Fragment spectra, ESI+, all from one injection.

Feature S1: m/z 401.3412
ms2 = {55.055: (64, "C4H7+"), 67.054: (83, "C5H7+"), 73.966: 49, 79.054: (56, "C6H7+"), 81.070: (276, "C6H9+"), 93.070: (59, "C7H9+"), 95.085: (328, "C7H11+"), 107.085: (89, "C8H11+"), 109.101: (114, "C8H13+"), 131.085: (56, "C10H11+"), 135.118: (48, "C10H15+"), 146.027: 43, 167.199: 47, 171.118: (62, "C13H15+"), 185.203: 44, 286.842: 48, 360.824: 48, 368.316: 54, 383.330: (117, "C27H43O+ (loss of H2O)"), 401.342: (999, "C27H45O2+ (precursor)")}
Result: Ion formula C27H45O2+; adduct and structure open. Likely class: Steroids and steroid derivatives. Estimated probability 1.00. tR 381 s.

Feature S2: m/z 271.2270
ms2 = {55.055: (447, "C4H7+"), 57.070: (736, "C4H9+"), 67.054: (591, "C5H7+"), 69.070: (882, "C5H9+"), 71.049: (225, "C4H7O+"), 71.085: (141, "C5H11+"), 81.070: (999, "C6H9+ (loss of C10H22O3)"), 83.086: (487, "C6H11+ (loss of C10H20O3)"), 84.960: 290, 85.101: (133, "C6H13+ (loss of C10H18O3)"), 91.054: (149, "C7H7+ (loss of C9H24O3)"), 93.070: (256, "C7H9+ (loss of C9H22O3)"), 95.086: (974, "C7H11+ (loss of C9H20O3)"), 97.101: (274, "C7H13+ (loss of C9H18O3)"), 105.070: (234, "C8H9+ (loss of C8H22O3)"), 107.085: (137, "C8H11+ (loss of C8H20O3)"), 109.101: (568, "C8H13+ (loss of C8H18O3)"), 111.117: (125, "C8H15+ (loss of C8H16O3)"), 119.086: (239, "C9H11+ (loss of C7H20O3)"), 121.101: (149, "C9H13+ (loss of C7H18O3)"), 123.117: (226, "C9H15+ (loss of C7H16O3)"), 133.102: (320, "C10H13+ (loss of C6H18O3)"), 147.117: (227, "C11H15+ (loss of C5H16O3)"), 155.975: 289, 161.133: 145, 217.195: (392, "C16H25+ (loss of 3 H2O)"), 235.206: (262, "C16H27O+ (loss of 2 H2O)"), 271.224: (446, "C16H31O3+ (precursor)")}
Result: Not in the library, but it fragments like FA 18:2;O offset by -26.0157 = -C2H2. That gives C16H30O3 ([M+H]+). Most simply C2H2 fewer, position undetermined. The formula is firmer than the structure. tR 386 s.

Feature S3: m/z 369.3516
ms2 = {55.055: (108, "C4H7+"), 57.070: (119, "C4H9+"), 67.054: (218, "C5H7+"), 69.070: (193, "C5H9+"), 71.086: (90, "C5H11+"), 79.054: (115, "C6H7+"), 81.070: (426, "C6H9+"), 83.086: (166, "C6H11+"), 91.054: (107, "C7H7+"), 93.070: (211, "C7H9+"), 95.086: (503, "C7H11+"), 97.101: (105, "C7H13+"), 105.070: (241, "C8H9+"), 107.085: (175, "C8H11+"), 109.101: (435, "C8H13+"), 119.086: (207, "C9H11+"), 121.101: (140, "C9H13+"), 123.117: (146, "C9H15+"), 133.101: (156, "C10H13+"), 135.117: (244, "C10H15+"), 147.117: (451, "C11H15+"), 149.133: (100, "C11H17+"), 161.132: (332, "C12H17+"), 175.148: (130, "C13H19+ (loss of C14H26)"), 189.164: (69, "C14H21+ (loss of C13H24)"), 203.180: (71, "C15H23+ (loss of C12H22)"), 287.275: 65, 369.351: (999, "C27H45+ (precursor)")}
Result: Ion formula C27H45+; adduct and structure open. Likely class: Steroids and steroid derivatives. Estimated probability 1.00. tR 387 s.

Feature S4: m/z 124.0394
ms2 = {53.039: (6, "C4H5+ (loss of C2HNO2)"), 68.050: (6, "C4H6N+ (loss of C2O2)"), 78.034: (15, "C5H4N+ (loss of CH2O2)"), 80.050: (100, "C5H6N+ (loss of CO2)"), 81.053: 10, 96.044: (105, "C5H6NO+ (loss of CO)"), 112.039: 7, 124.039: (999, "C6H6NO2+ (precursor)")}
Result: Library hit: nicotinic acid; C6H5NO2; [M+H]+; c1ncccc1C(=O)O. Alternative with the same formula: Isonicotinic acid (O=C(O)c1ccncc1). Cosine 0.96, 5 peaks. tR 388 s.

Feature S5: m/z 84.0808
ms2 = {53.003: 6, 55.055: (22, "C4H7+ (loss of CH3N)"), 56.050: (370, "C3H6N+ (loss of C2H4)"), 67.054: (18, "C5H7+ (loss of NH3)"), 69.057: 7, 84.081: (999, "C5H10N+ (precursor)")}
Result: Ion formula C5H10N+; adduct and structure open. Estimated probability 1.00. tR 390 s.

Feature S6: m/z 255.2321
ms2 = {55.055: (750, "C4H7+"), 57.070: (835, "C4H9+ (loss of C12H22O2)"), 67.054: (472, "C5H7+ (loss of C11H24O2)"), 69.070: (999, "C5H9+ (loss of C11H22O2)"), 71.086: (431, "C5H11+ (loss of C11H20O2)"), 72.937: 189, 79.054: (275, "C6H7+ (loss of C10H24O2)"), 81.070: (819, "C6H9+ (loss of C10H22O2)"), 83.086: (675, "C6H11+ (loss of C10H20O2)"), 85.101: (278, "C6H13+ (loss of C10H18O2)"), 93.070: (525, "C7H9+ (loss of C9H22O2)"), 95.086: (693, "C7H11+ (loss of C9H20O2)"), 97.065: (202, "C6H9O+ (loss of C10H22O)"), 97.101: (452, "C7H13+ (loss of C9H18O2)"), 107.086: (354, "C8H11+ (loss of C8H20O2)"), 109.101: (330, "C8H13+ (loss of C8H18O2)"), 111.081: (204, "C7H11O+ (loss of C9H20O)"), 117.959: 185, 121.101: (440, "C9H13+ (loss of C7H18O2)"), 123.117: (206, "C9H15+ (loss of C7H16O2)"), 130.159: 366, 135.117: (335, "C10H15+ (loss of C6H16O2)"), 139.112: (198, "C9H15O+ (loss of C7H16O)"), 149.133: 336, 163.148: 205, 219.211: (482, "C16H27+ (loss of 2 H2O)"), 237.222: (263, "C16H29O+ (loss of H2O)"), 255.235: 305}
Result: Ion formula C16H31O2+; adduct and structure open. Estimated probability 1.00. tR 392 s.

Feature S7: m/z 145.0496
ms2 = {53.039: (84, "C4H5+ (loss of C2H4O4)"), 55.018: (55, "C3H3O+ (loss of C3H6O3)"), 55.054: 13, 57.034: (54, "C3H5O+ (loss of C3H4O3)"), 60.987: 26, 62.929: 176, 71.013: 12, 71.049: (365, "C4H7O+ (loss of C2H2O3)"), 78.997: 71, 81.034: (95, "C5H5O+ (loss of CH2O2 + H2O)"), 84.960: 40, 85.028: (53, "C4H5O2+ (loss of C2H4O2)"), 97.008: 71, 99.044: (999, "C5H7O2+ (loss of CH2O2)"), 99.100: 29, 103.956: 137, 104.009: 64, 116.966: 11, 117.070: 12, 121.966: 428, 122.019: 793, 127.039: (209, "C6H7O3+ (loss of H2O)"), 145.050: (172, "C6H9O4+ (precursor)")}
Result: Ion formula C6H9O4+; adduct and structure open. Estimated probability 0.99. tR 396 s.

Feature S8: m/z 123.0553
ms2 = {53.039: (12, "C4H5+ (loss of C2H2N2O)"), 67.054: 10, 78.034: (9, "C5H4N+ (loss of CH3NO)"), 80.050: (214, "C5H6N+ (loss of HNCO)"), 81.070: 10, 95.049: 114, 96.044: (65, "C5H6NO+ (loss of HCN)"), 106.029: (16, "C6H4NO+ (loss of NH3)"), 123.055: (999, "C6H7N2O+ (precursor)")}
Result: Formula C6H6N2O, ion [M+H]+. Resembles Nicotinamide (NC(=O)c1cccnc1) but not peak for peak; possibly an isomer. Ambiguous: Isonicotinamide (NC(=O)c1ccncc1) fits too. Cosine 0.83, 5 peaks. tR 397 s.

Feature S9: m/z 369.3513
ms2 = {55.055: (127, "C4H7+"), 57.070: (160, "C4H9+"), 67.054: (230, "C5H7+"), 69.070: (157, "C5H9+"), 71.086: (94, "C5H11+"), 79.054: (102, "C6H7+"), 81.070: (448, "C6H9+"), 83.086: (236, "C6H11+"), 91.054: (126, "C7H7+"), 93.070: (230, "C7H9+"), 95.086: (481, "C7H11+"), 97.101: (86, "C7H13+"), 105.070: (262, "C8H9+"), 107.086: (191, "C8H11+"), 109.101: (416, "C8H13+"), 119.086: (196, "C9H11+"), 121.101: (140, "C9H13+"), 123.117: (135, "C9H15+"), 133.101: (177, "C10H13+"), 135.117: (325, "C10H15+"), 147.117: (495, "C11H15+"), 149.133: (115, "C11H17+"), 161.133: (368, "C12H17+"), 175.148: (168, "C13H19+ (loss of C14H26)"), 189.164: (74, "C14H21+ (loss of C13H24)"), 215.179: (76, "C16H23+ (loss of C11H22)"), 243.211: (75, "C18H27+ (loss of C9H18)"), 369.351: (999, "C27H45+ (precursor)")}
Result: Ion formula C27H45+; adduct and structure open. Estimated probability 1.00. tR 398 s.

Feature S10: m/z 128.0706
ms2 = {53.039: 12, 54.034: 14, 55.018: 13, 55.055: (156, "C4H7+ (loss of C2H3NO2)"), 56.050: 17, 57.045: 240, 58.066: 19, 67.042: 22, 70.065: 26, 72.045: 16, 72.081: 22, 80.049: 23, 82.065: (999, "C5H8N+ (loss of CH2O2)"), 83.049: 18, 84.044: 15, 84.081: 31, 86.060: (97, "C4H8NO+ (loss of C2H2O)"), 86.097: 24, 100.039: 13, 100.076: (166, "C5H10NO+ (loss of CO)"), 110.031: 23, 110.060: (59, "C6H8NO+ (loss of H2O)"), 111.044: 21, 128.071: (665, "C6H10NO2+ (precursor)")}
Result: Ion formula C6H10NO2+; adduct and structure open. Estimated probability 1.00. tR 400 s.

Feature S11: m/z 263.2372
ms2 = {55.055: (162, "C4H7+"), 57.070: (210, "C4H9+"), 67.054: (591, "C5H7+ (loss of C13H24O)"), 69.070: (187, "C5H9+ (loss of C13H22O)"), 70.065: 140, 79.054: (199, "C6H7+ (loss of C12H24O)"), 81.070: (718, "C6H9+ (loss of C12H22O)"), 91.054: (188, "C7H7+ (loss of C11H24O)"), 93.070: (366, "C7H9+ (loss of C11H22O)"), 95.086: (625, "C7H11+ (loss of C11H20O)"), 97.101: (67, "C7H13+ (loss of C11H18O)"), 105.070: (271, "C8H9+ (loss of C10H22O)"), 107.085: (216, "C8H11+ (loss of C10H20O)"), 109.065: (61, "C7H9O+ (loss of C11H22)"), 109.101: (366, "C8H13+ (loss of C10H18O)"), 116.071: 157, 119.086: (201, "C9H11+ (loss of C9H20O)"), 120.081: 167, 121.102: (235, "C9H13+ (loss of C9H18O)"), 123.117: (128, "C9H15+ (loss of C9H16O)"), 133.101: (259, "C10H13+ (loss of C8H18O)"), 135.117: (59, "C10H15+ (loss of C8H16O)"), 147.117: (155, "C11H15+ (loss of C7H16O)"), 161.133: (113, "C12H17+ (loss of C6H14O)"), 198.968: 207, 221.986: 113, 245.227: (557, "C18H29+ (loss of H2O)"), 263.237: (999, "C18H31O+ (precursor)")}
Result: Precursor ion composition C18H31O+; no structure assigned. tR 402 s.

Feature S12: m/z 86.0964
ms2 = {53.003: 14, 56.050: (8, "C3H6N+ (loss of C2H6)"), 56.965: 13, 57.058: 19, 58.065: (37, "C3H8N+ (loss of C2H4)"), 68.050: 18, 69.034: 81, 69.070: (133, "C5H9+ (loss of NH3)"), 71.073: 10, 86.096: (999, "C5H12N+ (precursor)")}
Result: Ion formula C5H12N+; adduct and structure open. May be an in-source fragment. Estimated probability 1.00. tR 402 s.

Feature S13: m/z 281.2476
ms2 = {55.055: (638, "C4H7+"), 57.070: (369, "C4H9+"), 67.054: (468, "C5H7+"), 69.070: (999, "C5H9+"), 71.086: (140, "C5H11+"), 79.054: (172, "C6H7+"), 81.070: (763, "C6H9+"), 83.086: (670, "C6H11+ (loss of C12H22O2)"), 91.054: (191, "C7H7+ (loss of C11H26O2)"), 93.070: (256, "C7H9+ (loss of C11H24O2)"), 95.086: (750, "C7H11+ (loss of C11H22O2)"), 97.101: (538, "C7H13+ (loss of C11H20O2)"), 105.070: (246, "C8H9+ (loss of C10H24O2)"), 107.085: (204, "C8H11+ (loss of C10H22O2)"), 109.101: (420, "C8H13+ (loss of C10H20O2)"), 111.117: (230, "C8H15+ (loss of C10H18O2)"), 119.086: (291, "C9H11+ (loss of C9H22O2)"), 121.101: (218, "C9H13+ (loss of C9H20O2)"), 123.117: (160, "C9H15+ (loss of C9H18O2)"), 133.101: (240, "C10H13+ (loss of C8H20O2)"), 137.096: (135, "C9H13O+ (loss of C9H20O)"), 147.117: (234, "C11H15+ (loss of C7H18O2)"), 149.132: (145, "C11H17+ (loss of C7H16O2)"), 161.132: 190, 235.000: 137, 239.907: 151, 245.226: (451, "C18H29+ (loss of 2 H2O)"), 263.237: (433, "C18H31O+ (loss of H2O)")}
Result: Ion formula C18H33O2+; adduct and structure open. Estimated probability 1.00. tR 402 s.

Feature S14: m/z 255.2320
ms2 = {55.055: (755, "C4H7+"), 57.070: (999, "C4H9+ (loss of C12H22O2)"), 67.054: (476, "C5H7+ (loss of C11H24O2)"), 69.070: (915, "C5H9+ (loss of C11H22O2)"), 71.086: (458, "C5H11+ (loss of C11H20O2)"), 79.054: (361, "C6H7+ (loss of C10H24O2)"), 81.070: (745, "C6H9+ (loss of C10H22O2)"), 83.049: (167, "C5H7O+ (loss of C11H24O)"), 83.086: (675, "C6H11+ (loss of C10H20O2)"), 85.101: (175, "C6H13+ (loss of C10H18O2)"), 93.070: (520, "C7H9+ (loss of C9H22O2)"), 95.086: (631, "C7H11+ (loss of C9H20O2)"), 97.065: (279, "C6H9O+ (loss of C10H22O)"), 97.101: (500, "C7H13+ (loss of C9H18O2)"), 107.085: (417, "C8H11+ (loss of C8H20O2)"), 109.101: (354, "C8H13+ (loss of C8H18O2)"), 111.080: (171, "C7H11O+ (loss of C9H20O)"), 121.101: (445, "C9H13+ (loss of C7H18O2)"), 123.117: (249, "C9H15+ (loss of C7H16O2)"), 125.096: (152, "C8H13O+ (loss of C8H18O)"), 130.160: 286, 135.117: (322, "C10H15+ (loss of C6H16O2)"), 139.112: (165, "C9H15O+ (loss of C7H16O)"), 149.132: 347, 163.148: 229, 219.211: (526, "C16H27+ (loss of 2 H2O)"), 237.223: 330, 255.235: (253, "C16H31O2+ (precursor)")}
Result: Ion formula C16H31O2+; adduct and structure open. Likely class: Fatty Acyls. Estimated probability 1.00. tR 403 s.

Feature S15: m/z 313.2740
ms2 = {55.055: (174, "C4H7+"), 57.034: (200, "C3H5O+"), 57.070: (587, "C4H9+"), 67.054: (266, "C5H7+"), 69.070: (301, "C5H9+"), 71.086: (339, "C5H11+"), 72.081: 39, 79.054: (40, "C6H7+"), 81.070: (356, "C6H9+"), 83.086: (208, "C6H11+"), 84.960: 136, 85.101: (243, "C6H13+"), 91.054: (232, "C7H7+"), 93.070: (125, "C7H9+"), 95.085: (382, "C7H11+"), 97.101: (74, "C7H13+"), 107.086: (65, "C8H11+"), 109.101: (150, "C8H13+"), 111.080: (36, "C7H11O+"), 141.959: 37, 165.801: 29, 174.901: 52, 248.901: 58, 277.217: 64, 284.977: 51, 295.228: 62, 313.274: (999, "C19H37O3+ (precursor)")}
Result: Ion formula C19H37O3+; adduct and structure open. Estimated probability 1.00. tR 405 s.

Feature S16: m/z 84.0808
ms2 = {53.003: 7, 55.055: (20, "C4H7+ (loss of CH3N)"), 56.050: (377, "C3H6N+ (loss of C2H4)"), 67.054: (23, "C5H7+ (loss of NH3)"), 69.057: 7, 82.065: 6, 84.081: (999, "C5H10N+ (precursor)")}
Result: Ion formula C5H10N+; adduct and structure open. Estimated probability 1.00. tR 405 s.

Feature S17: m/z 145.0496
ms2 = {53.039: (71, "C4H5+ (loss of C2H4O4)"), 55.018: (43, "C3H3O+ (loss of C3H6O3)"), 56.965: 10, 57.034: (52, "C3H5O+ (loss of C3H4O3)"), 60.987: 30, 62.929: 70, 71.049: (301, "C4H7O+ (loss of C2H2O3)"), 78.997: 31, 81.034: (85, "C5H5O+ (loss of CH2O2 + H2O)"), 84.960: 28, 85.029: (55, "C4H5O2+ (loss of C2H4O2)"), 97.008: 32, 99.044: (999, "C5H7O2+ (loss of CH2O2)"), 99.100: 12, 101.023: 11, 103.955: 52, 104.009: 40, 117.070: 21, 121.966: 190, 122.019: 460, 127.039: (199, "C6H7O3+ (loss of H2O)"), 145.050: (159, "C6H9O4+ (precursor)")}
Result: Ion formula C6H9O4+; adduct and structure open. Estimated probability 1.00. tR 407 s.

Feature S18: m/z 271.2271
ms2 = {55.055: (454, "C4H7+"), 57.070: (747, "C4H9+"), 67.054: (572, "C5H7+"), 69.070: (727, "C5H9+"), 71.086: (311, "C5H11+"), 81.070: (999, "C6H9+ (loss of C10H22O3)"), 83.086: (395, "C6H11+ (loss of C10H20O3)"), 84.960: 104, 85.065: (101, "C5H9O+ (loss of C11H22O2)"), 85.101: (103, "C6H13+ (loss of C10H18O3)"), 91.055: (103, "C7H7+ (loss of C9H24O3)"), 93.070: (268, "C7H9+ (loss of C9H22O3)"), 95.086: (997, "C7H11+ (loss of C9H20O3)"), 97.101: (305, "C7H13+ (loss of C9H18O3)"), 109.101: (532, "C8H13+ (loss of C8H18O3)"), 111.117: (100, "C8H15+ (loss of C8H16O3)"), 119.086: 215, 121.101: (212, "C9H13+ (loss of C7H18O3)"), 123.117: (127, "C9H15+ (loss of C7H16O3)"), 133.101: (291, "C10H13+ (loss of C6H18O3)"), 135.117: (116, "C10H15+ (loss of C6H16O3)"), 147.117: 129, 201.980: 104, 217.196: 246, 225.222: 119, 235.206: 290, 253.217: (240, "C16H29O2+ (loss of H2O)"), 271.229: (325, "C16H31O3+ (precursor)")}
Result: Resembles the [M+H-H2O]+ spectrum of MG 18:1 (m/z 339.2894); the precursor differs by -C5H8. That gives C16H31O3+. The scaffold is a hypothesis. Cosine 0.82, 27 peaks. tR 407 s.

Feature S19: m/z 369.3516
ms2 = {55.055: (92, "C4H7+"), 57.070: (126, "C4H9+"), 67.054: (206, "C5H7+"), 69.070: (209, "C5H9+"), 71.085: (87, "C5H11+"), 79.054: (96, "C6H7+"), 81.070: (428, "C6H9+"), 83.086: (194, "C6H11+"), 91.054: (124, "C7H7+"), 93.070: (223, "C7H9+"), 95.086: (413, "C7H11+"), 97.101: (67, "C7H13+"), 105.070: (236, "C8H9+"), 107.086: (161, "C8H11+"), 109.101: (361, "C8H13+"), 119.086: (162, "C9H11+"), 121.101: (158, "C9H13+"), 123.117: (121, "C9H15+"), 133.101: (164, "C10H13+"), 135.117: (253, "C10H15+"), 147.117: (527, "C11H15+"), 149.133: (121, "C11H17+"), 159.117: (70, "C12H15+"), 161.132: (367, "C12H17+"), 175.148: (127, "C13H19+ (loss of C14H26)"), 243.211: (65, "C18H27+ (loss of C9H18)"), 259.243: 77, 369.351: (999, "C27H45+ (precursor)")}
Result: Ion formula C27H45+; adduct and structure open. Likely class: Steroids and steroid derivatives. Estimated probability 1.00. tR 409 s.

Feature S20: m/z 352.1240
ms2 = {55.018: 51, 60.045: (254, "C2H6NO+"), 68.050: (70, "C4H6N+"), 84.045: (147, "C4H6NO+"), 96.044: (79, "C5H6NO+"), 105.033: 48, 108.045: (49, "C6H6NO+"), 109.029: (48, "C6H5O2+"), 110.060: (57, "C6H8NO+"), 112.039: (96, "C5H6NO2+"), 121.028: (608, "C7H5O2+"), 123.044: (141, "C7H7O2+"), 138.055: (65, "C7H8NO2+"), 150.055: (76, "C8H8NO2+"), 151.039: (198, "C8H7O3+"), 154.049: (56, "C7H8NO3+ (loss of C6H14O7)"), 166.051: (58, "C8H8NO3+ (loss of C5H14O7)"), 167.034: (318, "C8H7O4+ (loss of C5H15NO6)"), 178.050: (65, "C9H8NO3+ (loss of C4H14O7)"), 179.034: (257, "C9H7O4+ (loss of C4H15NO6)"), 196.060: 158, 197.045: 214, 214.071: (72, "C9H12NO5+ (loss of C4H10O5)"), 232.081: (79, "C9H14NO6+ (loss of C4H8O4)"), 256.082: (49, "C11H14NO6+ (loss of C2H8O4)"), 274.092: (999, "C11H16NO7+ (loss of C2H6O3)"), 316.102: (97, "C13H18NO8+ (loss of 2 H2O)"), 334.114: (210, "C13H20NO9+ (loss of H2O)")}
Result: Level 3: related to the [M+H]+ ion of Aceneuramic acid, CC(=O)NC(C(O)CC(=O)C(=O)O)C(O)C(O)C(O)CO, with +C2H2O (+42.0106 Da). That gives C13H21NO10 ([M+H]+). The link is tentative. tR 410 s.

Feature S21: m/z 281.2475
ms2 = {55.055: (661, "C4H7+"), 57.070: (359, "C4H9+"), 67.054: (467, "C5H7+"), 69.070: (999, "C5H9+"), 71.086: (187, "C5H11+"), 79.054: (148, "C6H7+"), 81.070: (783, "C6H9+"), 83.086: (731, "C6H11+ (loss of C12H22O2)"), 91.054: (191, "C7H7+ (loss of C11H26O2)"), 93.070: (281, "C7H9+ (loss of C11H24O2)"), 95.086: (746, "C7H11+ (loss of C11H22O2)"), 97.065: (166, "C6H9O+ (loss of C12H24O)"), 97.101: (661, "C7H13+ (loss of C11H20O2)"), 105.070: (210, "C8H9+ (loss of C10H24O2)"), 107.086: (256, "C8H11+ (loss of C10H22O2)"), 109.101: (396, "C8H13+ (loss of C10H20O2)"), 111.117: (281, "C8H15+ (loss of C10H18O2)"), 119.086: (252, "C9H11+ (loss of C9H22O2)"), 121.101: (208, "C9H13+ (loss of C9H20O2)"), 123.117: (164, "C9H15+ (loss of C9H18O2)"), 133.101: (253, "C10H13+ (loss of C8H20O2)"), 135.117: (170, "C10H15+ (loss of C8H18O2)"), 147.117: (186, "C11H15+ (loss of C7H18O2)"), 149.132: (131, "C11H17+ (loss of C7H16O2)"), 161.132: 165, 175.148: 112, 245.226: (464, "C18H29+ (loss of 2 H2O)"), 263.237: (489, "C18H31O+ (loss of H2O)")}
Result: Ion formula C18H33O2+; adduct and structure open. Likely class: Fatty Acyls. Estimated probability 1.00. tR 413 s.

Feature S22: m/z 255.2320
ms2 = {55.055: (615, "C4H7+"), 57.070: (810, "C4H9+ (loss of C12H22O2)"), 67.054: (395, "C5H7+ (loss of C11H24O2)"), 69.070: (999, "C5H9+ (loss of C11H22O2)"), 71.086: (353, "C5H11+ (loss of C11H20O2)"), 73.028: (159, "C3H5O2+ (loss of C13H26)"), 79.054: (227, "C6H7+ (loss of C10H24O2)"), 81.070: (681, "C6H9+ (loss of C10H22O2)"), 83.086: (585, "C6H11+ (loss of C10H20O2)"), 85.101: (150, "C6H13+ (loss of C10H18O2)"), 93.070: (366, "C7H9+ (loss of C9H22O2)"), 95.086: (533, "C7H11+ (loss of C9H20O2)"), 97.065: (225, "C6H9O+ (loss of C10H22O)"), 97.101: (367, "C7H13+ (loss of C9H18O2)"), 107.085: (293, "C8H11+ (loss of C8H20O2)"), 109.101: (266, "C8H13+ (loss of C8H18O2)"), 111.081: (123, "C7H11O+ (loss of C9H20O)"), 121.101: (290, "C9H13+ (loss of C7H18O2)"), 123.117: (153, "C9H15+ (loss of C7H16O2)"), 130.159: 222, 135.117: (292, "C10H15+ (loss of C6H16O2)"), 139.112: (128, "C9H15O+ (loss of C7H16O)"), 149.133: 282, 163.149: 124, 213.923: 108, 219.210: (389, "C16H27+ (loss of 2 H2O)"), 237.221: (254, "C16H29O+ (loss of H2O)"), 255.234: (172, "C16H31O2+ (precursor)")}
Result: Ion formula C16H31O2+; adduct and structure open. Estimated probability 1.00. tR 414 s.

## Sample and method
Organism or sample type: Mus musculus
MS platform: Q Exactive
This injection: material: colon contents; method: reverse phase C8, positive ESI, Q Exactive Plus, ddMS2; treatment: uninfected control; time: 12 days post infection
Title: Mice GIMap Large-Intestine Positive
MassIVE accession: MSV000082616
